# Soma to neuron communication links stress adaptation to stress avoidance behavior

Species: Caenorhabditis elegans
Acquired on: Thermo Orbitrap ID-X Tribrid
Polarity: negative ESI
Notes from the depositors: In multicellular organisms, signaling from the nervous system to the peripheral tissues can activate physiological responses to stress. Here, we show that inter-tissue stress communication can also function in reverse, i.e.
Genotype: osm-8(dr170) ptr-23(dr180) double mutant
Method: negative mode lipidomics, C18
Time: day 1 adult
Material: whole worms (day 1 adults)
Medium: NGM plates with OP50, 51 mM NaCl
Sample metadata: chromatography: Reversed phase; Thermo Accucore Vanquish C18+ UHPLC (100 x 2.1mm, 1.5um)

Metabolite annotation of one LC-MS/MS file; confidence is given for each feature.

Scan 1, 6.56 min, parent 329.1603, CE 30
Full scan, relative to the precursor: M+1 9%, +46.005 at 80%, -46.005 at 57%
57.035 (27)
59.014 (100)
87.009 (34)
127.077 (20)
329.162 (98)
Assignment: Composition C16H25O7-; not identified further. Confidence 0.96.
Peak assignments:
57.035: C3H5O-
59.014: C2H3O2-
87.009: C3H3O3-
127.077: C7H11O2-
329.162: C16H25O7- (precursor)

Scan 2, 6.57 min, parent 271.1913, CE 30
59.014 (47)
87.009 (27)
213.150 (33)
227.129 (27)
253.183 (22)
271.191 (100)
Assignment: Composition C15H27O4-; not identified further. Confidence 0.99.
Peak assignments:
59.014: C2H3O2-
87.009: C3H3O3-
213.150: C12H21O3- (C3H6O lost)
227.129: C12H19O4- (C3H8 lost)
271.191: C15H27O4- (precursor)

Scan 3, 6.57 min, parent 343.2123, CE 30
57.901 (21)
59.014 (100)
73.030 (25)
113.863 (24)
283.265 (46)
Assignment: Composition C18H31O6-; not identified further. Confidence 0.98.
Peak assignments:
59.014: C2H3O2-
73.030: C3H5O2-

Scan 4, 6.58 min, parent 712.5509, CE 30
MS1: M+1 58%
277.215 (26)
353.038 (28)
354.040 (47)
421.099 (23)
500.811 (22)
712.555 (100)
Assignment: Not annotated.

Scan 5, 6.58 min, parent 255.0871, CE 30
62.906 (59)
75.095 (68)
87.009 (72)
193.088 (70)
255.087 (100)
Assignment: Composition C12H15O6-; not identified further. Confidence 0.91.
Peak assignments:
87.009: C3H3O3-
193.088: C11H13O3- (CH2O3 lost)
255.087: C12H15O6- (precursor)

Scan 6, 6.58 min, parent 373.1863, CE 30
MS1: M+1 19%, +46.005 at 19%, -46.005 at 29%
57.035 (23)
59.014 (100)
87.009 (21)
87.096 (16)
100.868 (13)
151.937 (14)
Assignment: Composition C18H29O8-; not identified further. Confidence 0.98.
Peak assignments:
57.035: C3H5O-
59.014: C2H3O2-
87.009: C3H3O3-

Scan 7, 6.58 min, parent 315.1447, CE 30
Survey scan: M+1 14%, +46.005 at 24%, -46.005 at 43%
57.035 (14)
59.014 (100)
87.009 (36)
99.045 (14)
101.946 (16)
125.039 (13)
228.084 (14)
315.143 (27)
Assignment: Tentative composition C15H23O7-. Confidence 0.79.
Peak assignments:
57.035: C3H5O-
59.014: C2H3O2-
87.009: C3H3O3-
99.045: C5H7O2-
315.143: C15H23O7- (precursor)

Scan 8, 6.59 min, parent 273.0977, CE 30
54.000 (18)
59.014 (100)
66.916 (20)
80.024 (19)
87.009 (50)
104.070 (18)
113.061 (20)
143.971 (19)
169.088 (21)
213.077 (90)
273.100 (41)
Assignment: Composition C12H17O7-; not identified further. Confidence 0.99.
Peak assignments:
59.014: C2H3O2-
87.009: C3H3O3-
113.061: C6H9O2-
143.971: C4O6-•
169.088: C9H13O3-
213.077: C10H13O5- (C2H4O2 lost)
273.100: C12H17O7- (precursor)

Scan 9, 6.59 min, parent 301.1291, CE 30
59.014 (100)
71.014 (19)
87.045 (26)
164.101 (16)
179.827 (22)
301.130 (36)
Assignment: Composition C14H21O7-; not identified further. Confidence 0.96.
Peak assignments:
59.014: C2H3O2-
71.014: C3H3O2-
87.045: C4H7O2-
301.130: C14H21O7- (precursor)

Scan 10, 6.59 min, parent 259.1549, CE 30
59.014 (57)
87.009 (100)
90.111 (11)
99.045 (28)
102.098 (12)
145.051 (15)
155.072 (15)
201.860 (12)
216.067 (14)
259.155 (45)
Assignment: Composition C13H23O5-; not identified further. Confidence 0.99.
Peak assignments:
59.014: C2H3O2-
87.009: C3H3O3-
99.045: C5H7O2-
145.051: C6H9O4-
155.072: C8H11O3-
259.155: C13H23O5- (precursor)

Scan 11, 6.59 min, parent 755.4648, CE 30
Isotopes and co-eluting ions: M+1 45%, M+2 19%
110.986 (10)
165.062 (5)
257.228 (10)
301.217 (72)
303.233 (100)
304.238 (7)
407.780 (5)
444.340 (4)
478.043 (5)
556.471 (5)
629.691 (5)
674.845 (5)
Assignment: C44H68O8P-; most likely C44H69O8P as [M-H]-. No structure assigned. Likely class: Glycerophospholipids. Confidence 0.99.
Possible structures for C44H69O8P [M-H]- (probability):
CCC=CCC=CCC=CCC=CCC=CCCCC(=O)OC(COC(=O)CCCC=CCC=CCC=CCC=CCCCCC)COP(=O)(O)OC (in silico): 0.15
something else: 0.85
Peak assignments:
110.986: CH4O4P-
257.228: C19H29-
301.217: C20H29O2-
303.233: C20H31O2-

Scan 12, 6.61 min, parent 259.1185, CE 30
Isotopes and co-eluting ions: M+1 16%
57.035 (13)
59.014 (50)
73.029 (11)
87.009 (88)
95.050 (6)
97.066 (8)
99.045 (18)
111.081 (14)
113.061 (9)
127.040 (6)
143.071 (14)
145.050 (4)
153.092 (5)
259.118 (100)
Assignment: Composition C12H19O6-; not identified further. Confidence 1.00.
Peak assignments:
57.035: C3H5O-
59.014: C2H3O2-
73.029: C3H5O2-
87.009: C3H3O3-
95.050: C6H7O-
97.066: C6H9O-
99.045: C5H7O2-
111.081: C7H11O-
113.061: C6H9O2-
127.040: C6H7O3-
143.071: C7H11O3-
145.050: C6H9O4-
153.092: C9H13O2-
259.118: C12H19O6- (precursor)

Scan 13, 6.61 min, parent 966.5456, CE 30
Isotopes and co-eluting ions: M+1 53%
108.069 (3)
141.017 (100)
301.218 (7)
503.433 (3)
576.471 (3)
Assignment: Unassigned.

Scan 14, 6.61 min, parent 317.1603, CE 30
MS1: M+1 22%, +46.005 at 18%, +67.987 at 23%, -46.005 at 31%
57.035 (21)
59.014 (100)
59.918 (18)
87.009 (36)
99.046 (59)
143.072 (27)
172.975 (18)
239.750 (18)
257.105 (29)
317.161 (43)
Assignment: Composition C15H25O7-; not identified further. Confidence 0.92.
Peak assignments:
57.035: C3H5O-
59.014: C2H3O2-
87.009: C3H3O3-
99.046: C5H7O2-
143.072: C7H11O3-
317.161: C15H25O7- (precursor)

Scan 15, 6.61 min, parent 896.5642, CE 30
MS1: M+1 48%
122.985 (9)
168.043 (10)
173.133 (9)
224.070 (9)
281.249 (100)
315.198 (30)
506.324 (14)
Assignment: Not annotated.

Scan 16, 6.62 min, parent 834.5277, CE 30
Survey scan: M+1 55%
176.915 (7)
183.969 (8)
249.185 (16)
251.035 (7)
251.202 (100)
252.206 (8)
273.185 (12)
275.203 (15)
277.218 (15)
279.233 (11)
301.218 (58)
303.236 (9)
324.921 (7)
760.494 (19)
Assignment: Level 3: PC 16:2_20:5 | C44H74NO8P | [M+CH3COO]-.
Peak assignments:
249.185: C16H25O2-
251.202: C16H27O2-
273.185: C18H25O2-
279.233: C18H31O2-
301.218: C20H29O2-
760.494: C43H71NO8P- (C3H6O2 lost)

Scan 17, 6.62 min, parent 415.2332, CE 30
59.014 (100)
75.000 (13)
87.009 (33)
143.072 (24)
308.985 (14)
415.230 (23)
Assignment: Composition C21H35O8-; not identified further. Confidence 0.92.
Peak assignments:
59.014: C2H3O2-
87.009: C3H3O3-
143.072: C7H11O3-
415.230: C21H35O8- (precursor)

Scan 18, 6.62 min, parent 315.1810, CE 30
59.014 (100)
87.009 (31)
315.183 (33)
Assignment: Composition C16H27O6-; not identified further. Confidence 0.99.
Peak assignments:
59.014: C2H3O2-
87.009: C3H3O3-
315.183: C16H27O6- (precursor)

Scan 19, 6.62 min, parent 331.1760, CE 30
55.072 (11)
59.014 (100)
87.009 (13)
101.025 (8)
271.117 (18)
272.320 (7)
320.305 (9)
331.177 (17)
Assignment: Composition C16H27O7-; not identified further. Confidence 0.98.
Peak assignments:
59.014: C2H3O2-
87.009: C3H3O3-
101.025: C4H5O3-
331.177: C16H27O7- (precursor)

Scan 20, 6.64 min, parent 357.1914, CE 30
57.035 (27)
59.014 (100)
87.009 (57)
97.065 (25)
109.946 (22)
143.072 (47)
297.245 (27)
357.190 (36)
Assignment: Composition C18H29O7-; not identified further. Confidence 0.99.
Peak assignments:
57.035: C3H5O-
59.014: C2H3O2-
87.009: C3H3O3-
143.072: C7H11O3-
357.190: C18H29O7- (precursor)

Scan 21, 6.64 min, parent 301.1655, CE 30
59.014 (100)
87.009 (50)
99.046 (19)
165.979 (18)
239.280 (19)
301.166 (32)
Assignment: Composition C15H25O6-; not identified further. Confidence 0.99.
Peak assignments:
59.014: C2H3O2-
87.009: C3H3O3-
99.046: C5H7O2-
301.166: C15H25O6- (precursor)

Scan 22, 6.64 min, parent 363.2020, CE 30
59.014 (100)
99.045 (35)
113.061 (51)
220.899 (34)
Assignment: Composition C17H31O8-; not identified further. Confidence 0.97.
Peak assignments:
59.014: C2H3O2-
99.045: C5H7O2-
113.061: C6H9O2-

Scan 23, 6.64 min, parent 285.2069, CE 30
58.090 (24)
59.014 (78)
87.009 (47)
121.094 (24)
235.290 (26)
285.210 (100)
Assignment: Composition C16H29O4-; not identified further. Confidence 0.95.
Peak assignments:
59.014: C2H3O2-
87.009: C3H3O3-
285.210: C16H29O4- (precursor)

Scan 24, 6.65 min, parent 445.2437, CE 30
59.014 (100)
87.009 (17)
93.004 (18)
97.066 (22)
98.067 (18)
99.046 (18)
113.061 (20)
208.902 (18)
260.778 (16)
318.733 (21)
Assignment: Composition C22H37O9-; not identified further. Confidence 0.91.
Peak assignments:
59.014: C2H3O2-
87.009: C3H3O3-
97.066: C6H9O-
99.046: C5H7O2-
113.061: C6H9O2-

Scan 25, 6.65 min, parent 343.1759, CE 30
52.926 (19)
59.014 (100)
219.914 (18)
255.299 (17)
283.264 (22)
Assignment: Composition C17H27O7-; not identified further. Confidence 0.91.
Peak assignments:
59.014: C2H3O2-

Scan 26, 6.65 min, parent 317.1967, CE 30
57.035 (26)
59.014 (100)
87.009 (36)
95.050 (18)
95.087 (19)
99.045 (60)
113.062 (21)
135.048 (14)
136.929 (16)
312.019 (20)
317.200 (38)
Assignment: Composition C16H29O6-; not identified further. Confidence 0.98.
Peak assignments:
57.035: C3H5O-
59.014: C2H3O2-
87.009: C3H3O3-
95.050: C6H7O-
95.087: C7H11-
99.045: C5H7O2-
113.062: C6H9O2-
317.200: C16H29O6- (precursor)

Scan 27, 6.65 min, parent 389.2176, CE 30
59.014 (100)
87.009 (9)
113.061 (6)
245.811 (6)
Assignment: Composition C19H33O8-; not identified further. Confidence 0.95.
Peak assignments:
59.014: C2H3O2-
87.009: C3H3O3-
113.061: C6H9O2-

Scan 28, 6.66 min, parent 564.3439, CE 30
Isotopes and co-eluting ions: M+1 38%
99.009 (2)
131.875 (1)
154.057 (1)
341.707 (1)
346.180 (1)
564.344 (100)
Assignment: Unknown.

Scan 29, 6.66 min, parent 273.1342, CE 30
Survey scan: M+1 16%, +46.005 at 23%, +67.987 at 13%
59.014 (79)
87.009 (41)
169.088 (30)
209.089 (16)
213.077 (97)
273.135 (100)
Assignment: Composition C13H21O6-; not identified further. Confidence 0.99.
Peak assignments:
59.014: C2H3O2-
87.009: C3H3O3-
169.088: C9H13O3-
213.077: C10H13O5- (C3H8O lost)
273.135: C13H21O6- (precursor)

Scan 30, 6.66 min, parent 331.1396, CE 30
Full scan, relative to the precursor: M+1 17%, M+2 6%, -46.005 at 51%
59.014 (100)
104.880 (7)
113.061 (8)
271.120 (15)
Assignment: Composition C15H23O8-; not identified further. Confidence 0.99.
Peak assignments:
59.014: C2H3O2-
113.061: C6H9O2-
